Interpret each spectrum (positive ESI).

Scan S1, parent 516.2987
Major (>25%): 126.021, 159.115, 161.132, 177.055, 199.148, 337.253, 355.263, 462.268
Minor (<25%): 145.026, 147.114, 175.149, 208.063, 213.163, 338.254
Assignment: [M+H]+ of C26H45NO7S. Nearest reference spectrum taurohyocholic acid, CC(CCC(=O)NCCS(=O)(=O)O)C1CCC2C3C(O)C(O)C4CC(O)CCC4(C)C3CCC12C; the fit is partial, so an isomer is as likely. (Lipids and lipid-like molecules > Steroids and steroid derivatives). It comes off at 254 s.

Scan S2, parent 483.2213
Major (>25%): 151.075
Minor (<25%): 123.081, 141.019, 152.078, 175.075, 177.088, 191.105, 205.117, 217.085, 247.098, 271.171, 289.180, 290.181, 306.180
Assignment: Ion C24H35O10+, likely [M+H]+ of C24H34O10; structure open. (p = 0.91). It comes off at 287 s.

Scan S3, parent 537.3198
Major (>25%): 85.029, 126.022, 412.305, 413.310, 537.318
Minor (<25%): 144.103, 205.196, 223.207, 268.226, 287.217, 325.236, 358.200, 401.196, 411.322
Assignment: Ion C25H49N2O8S+, likely [M+H]+ of C25H48N2O8S; structure open. Class: Fatty Acyls. (p = 0.91). It comes off at 289 s.
Chance of each structure for C25H48N2O8S [M+H]+: C[N+](C)(C)CC(CC(=O)[O-])OC(=O)CCCCCCCCCCCCCCC(=O)NCCS(=O)(=O)O (in silico), p=22% | other, p=78%

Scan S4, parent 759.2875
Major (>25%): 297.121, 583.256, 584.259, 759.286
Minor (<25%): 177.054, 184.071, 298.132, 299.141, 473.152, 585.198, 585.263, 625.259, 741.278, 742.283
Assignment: Ion C39H43N4O12+, likely [M+H]+ of C39H42N4O12; structure open. Class: Tetrapyrroles and derivatives. (p = 0.92). It comes off at 305 s.

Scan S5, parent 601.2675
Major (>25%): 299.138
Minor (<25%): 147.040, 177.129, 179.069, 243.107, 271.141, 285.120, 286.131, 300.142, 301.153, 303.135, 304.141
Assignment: Composition C33H37N4O7+; not identified further. Class: Tetrapyrroles and derivatives. (p = 0.95). It comes off at 321 s.

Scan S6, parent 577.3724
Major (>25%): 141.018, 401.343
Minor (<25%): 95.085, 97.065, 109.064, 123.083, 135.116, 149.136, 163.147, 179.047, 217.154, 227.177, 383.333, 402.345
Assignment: Composition C33H53O8+; not identified further. (p = 0.92). It comes off at 406 s.

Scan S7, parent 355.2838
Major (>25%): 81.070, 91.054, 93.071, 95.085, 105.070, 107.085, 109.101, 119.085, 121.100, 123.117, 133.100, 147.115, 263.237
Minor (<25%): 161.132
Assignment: Composition C21H39O4+; not identified further. (p = 1.00). It comes off at 462 s.

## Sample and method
Species: Mus musculus
Mass spectrometer: maXis
Preparation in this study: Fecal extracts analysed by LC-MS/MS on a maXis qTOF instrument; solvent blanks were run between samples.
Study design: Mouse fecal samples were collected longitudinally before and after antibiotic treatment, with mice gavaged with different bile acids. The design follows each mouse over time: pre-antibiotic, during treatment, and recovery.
Material: feces
Treatment: antibiotics (ampicillin, vancomycin, neomycin, metronidazole) and bile acid gavage
Method: maXis qTOF, LC-MS/MS
Time: week 2, t=0
Project: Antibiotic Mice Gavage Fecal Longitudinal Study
